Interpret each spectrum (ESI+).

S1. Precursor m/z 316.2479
strong (>30%): 257.1743 [C14H25O4+ loss of C3H9N]
medium (5-30%): 76.9190 128.8410 128.8654 128.8803 128.8996 128.9261 143.0310 168.1616 173.0668 262.7505 307.6765
Result: Composition C17H34NO4+; not identified further. Confidence 0.93. It comes off at 8.7 min.

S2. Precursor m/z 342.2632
strong (>30%): 283.1895 [C16H27O4+ loss of C3H9N]
medium (5-30%): 181.1580 [C12H21O+ loss of C7H15NO3] 199.1685 [C12H23O2+ loss of C7H13NO2]
weak (<5%): 83.0851 97.1008 128.8401 128.8523 143.0288 163.1473 [C12H19+ loss of C7H17NO4] 168.1589 262.7504 307.6703 317.9321
Result: Composition C19H36NO4+; not identified further. Likely class: Fatty Acyls. Confidence 1.00. It comes off at 9.1 min.

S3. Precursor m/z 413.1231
strong (>30%): 136.0614 [C5H6N5+] 200.0371 [C8H10NO3S+] 224.0372 [C10H10NO3S+ loss of C5H11N5O3] 242.0475 [C10H12NO4S+ loss of C5H9N5O2] 260.0583 [C10H14NO5S+ loss of C5H7N5O]
medium (5-30%): 158.0263 [C6H8NO2S+] 172.0418 [C7H10NO2S+] 218.0478 [C8H12NO4S+ loss of C7H9N5O2] 278.0687 [C10H16NO6S+ loss of C5H5N5] 341.3055
weak (<5%): 130.0490 [C5H8NO3+] 143.0263 192.2360 196.0424 [C9H10NO2S+]
Result: Likely formula C15H20N6O6S ([M+H]+, ion C15H21N6O6S+). Likely class: 5'-deoxyribonucleosides. Confidence 0.97. It comes off at 1.8 min.
Candidates for C15H20N6O6S [M+H]+, with the chance of each: CC(=O)NC(CSCC1OC(n2cnc3c(N)ncnc32)C(O)C1O)C(=O)O (in silico): 0.19; other: 0.81

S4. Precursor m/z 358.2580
strong (>30%): 137.1322 [C10H17+] 155.1427 [C10H19O+] 299.1847 [C16H27O5+ loss of C3H9N]
medium (5-30%): 95.0852 [C7H11+] 145.0494 [C6H9O4+] 161.1326 [C12H17+ loss of C7H19NO5] 179.1426 [C12H19O+ loss of C7H17NO4] 197.1532 [C12H21O2+ loss of C7H15NO3] 215.1640 [C12H23O3+ loss of C7H13NO2] 341.3590
weak (<5%): 85.0280 143.0282 144.1013 281.1739
Result: Composition C19H36NO5+; not identified further. Confidence 0.99. It comes off at 8.1 min.

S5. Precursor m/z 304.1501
strong (>30%): 268.1287 [C12H18N3O4+ loss of 2 H2O] 286.1390 [C12H20N3O5+ loss of H2O]
medium (5-30%): 132.1013 [C6H14NO2+ loss of C6H8N2O4] 143.0316 145.0600 [C5H9N2O3+ loss of C7H13NO3] 173.0552 [C6H9N2O4+ loss of C6H13NO2] 240.1337 [C11H18N3O3+ loss of CH2O2 + H2O] 258.1441 [C11H20N3O4+ loss of CH2O2]
weak (<5%): 70.9213 128.8301 128.8503 171.0088 189.1237 262.7542
Result: Likely formula C12H21N3O6 ([M+H]+, ion C12H22N3O6+). Confidence 0.98. It comes off at 3.8 min.

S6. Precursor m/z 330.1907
strong (>30%): 123.0801 [C8H11O+] 151.0752 [C9H11O2+ loss of C7H17NO4] 253.1069 [C13H17O5+ loss of C3H11NO]
medium (5-30%): 105.0696 [C8H9+] 133.0646 [C9H9O+ loss of C7H19NO5] 169.0857 [C9H13O3+ loss of C7H15NO3]
weak (<5%): 95.0852 144.1017 225.1120 271.1172
Result: Composition C16H28NO6+; not identified further. Likely class: Fatty Acyls. Confidence 1.00. It comes off at 4.9 min.

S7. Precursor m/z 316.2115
strong (>30%): 109.1007 [C8H13+] 155.1059 [C9H15O2+ loss of C7H15NO3]
medium (5-30%): 128.8333 128.8745 128.8961 128.9299 137.0956 [C9H13O+ loss of C7H17NO4] 143.0381 173.0751 191.7741 195.1485 257.1376 [C13H21O5+ loss of C3H9N] 262.7573 307.6900
Result: Composition C16H30NO5+; not identified further. Confidence 0.98. It comes off at 5.2 min.

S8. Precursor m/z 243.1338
strong (>30%): 225.1225 [C11H17N2O3+ loss of H2O] 226.1066 [C11H16NO4+ loss of NH3]
medium (5-30%): 129.0653 [C5H9N2O2+ loss of C6H10O2] 130.0493 [C5H8NO3+ loss of C6H11NO] 147.0759 [C5H11N2O3+ loss of C6H8O] 197.1279 [C10H17N2O2+ loss of CH2O2] 198.1121 [C10H16NO3+ loss of CH3NO]
weak (<5%): 84.0439 [C4H6NO+ loss of C7H13NO3] 101.0705 [C4H9N2O+ loss of C7H10O3] 114.0909
Result: Likely formula C11H18N2O4 ([M+H]+, ion C11H19N2O4+). Likely class: Carboxylic acids and derivatives. Confidence 0.88. It comes off at 4.7 min.

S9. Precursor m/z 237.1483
strong (>30%): 195.1374 [C12H19O2+ loss of C2H2O]
medium (5-30%): 128.8728 143.0296 191.1424 [C13H19O+ loss of CH2O2] 193.1581 [C13H21O+ loss of CO2] 219.1371 [C14H19O2+ loss of H2O]
weak (<5%): 128.8318 128.9544 128.9959 129.0390 168.1648 181.0850 [C10H13O3+ loss of C4H8] 209.1531 219.1724
Result: Composition C14H21O3+; not identified further. Confidence 0.99. It comes off at 8.4 min.

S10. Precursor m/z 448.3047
strong (>30%): 309.2571 [C23H33+ loss of C3H9NO5] 355.2624 [C24H35O2+ loss of C2H7NO3] 430.2939 [C26H40NO4+ loss of H2O]
medium (5-30%): 319.2417 [C24H31+ loss of C2H11NO5] 337.2521 [C24H33O+ loss of C2H9NO4] 373.2730 [C24H37O3+ loss of C2H5NO2] 412.2837 [C26H38NO3+ loss of 2 H2O]
Result: Composition C26H42NO5+; not identified further. Likely class: Steroids and steroid derivatives. Confidence 1.00. It comes off at 9.1 min.

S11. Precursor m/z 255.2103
strong (>30%): 145.1009 [C11H13+ loss of C8H14] 147.1164 [C11H15+ loss of C8H12] 159.1164 [C12H15+ loss of C7H12] 161.1325 [C12H17+ loss of C7H10] 173.1322 [C13H17+ loss of C6H10] 185.1324 [C14H17+ loss of C5H10] 199.1478 [C15H19+ loss of C4H8] 213.1633 [C16H21+ loss of C3H6]
medium (5-30%): 105.0693 [C8H9+ loss of C11H18] 131.0854 [C10H11+ loss of C9H16] 133.1007 [C10H13+ loss of C9H14] 187.1480 [C14H19+ loss of C5H8] 227.1787 [C17H23+ loss of C2H4] 237.1509
Result: Composition C19H27+; not identified further. Likely class: Steroids and steroid derivatives. Confidence 1.00. It comes off at 6.5 min.

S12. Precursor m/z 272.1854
strong (>30%): 213.1115 [C11H17O4+ loss of C3H9N]
medium (5-30%): 83.0851 [C6H11+ loss of C8H15NO4] 85.0280 [C4H5O2+ loss of C10H21NO2] 111.0799 [C7H11O+ loss of C7H15NO3]
Result: Composition C14H26NO4+; not identified further. Likely class: Fatty Acyls. Confidence 1.00. It comes off at 5.6 min.

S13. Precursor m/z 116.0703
strong (>30%): 70.0647 [C4H8N+ loss of CH2O2]
medium (5-30%): 53.9052 53.9168 53.9248 53.9297 53.9364 53.9474 53.9539 53.9591 53.9704 53.9767 53.9910 54.0027 54.0141
Result: Likely formula C5H9NO2 ([M+H]+, ion C5H10NO2+). Likely class: Carboxylic acids and derivatives. Confidence 0.93. It comes off at 8.8 min.
Candidates for C5H9NO2 [M+H]+, with the chance of each: Proline, O=C(O)C1CCCN1: 0.21; other: 0.79

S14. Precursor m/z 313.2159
strong (>30%): 295.2051 [C21H27O+ loss of H2O]
medium (5-30%): 251.1788 [C19H23+ loss of C2H6O2] 253.1945 [C19H25+ loss of C2H4O2] 267.2106 [C20H27+ loss of CH2O2] 277.1945 [C21H25+ loss of 2 H2O] 283.2047 [C20H27O+ loss of CH2O] 285.2187
weak (<5%): 128.8615 128.9135 143.0318 213.1256 253.1585 262.7476 307.6779
Result: Composition C21H29O2+; not identified further. Confidence 1.00. It comes off at 6.8 min.

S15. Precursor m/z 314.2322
strong (>30%): 255.1585 [C14H23O4+ loss of C3H9N]
medium (5-30%): 125.1324 [C9H17+ loss of C8H15NO4] 128.8509 128.8753 128.8854 128.9067 128.9654 135.1170 [C10H15+ loss of C7H17NO4] 143.0294 153.1269 [C10H17O+ loss of C7H15NO3] 215.2586 262.7430 296.1683 307.6680
Result: Composition C17H32NO4+; not identified further. Confidence 0.96. It comes off at 7.7 min.

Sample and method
Organism or sample type: Homo sapiens
Acquired on: LTQ Orbitrap
This injection: treatment: bilberry (Vaccinium myrtillus) supplement; material: urine; time: 360 min; method: positive ionization, DDA, LTQ Orbitrap
Data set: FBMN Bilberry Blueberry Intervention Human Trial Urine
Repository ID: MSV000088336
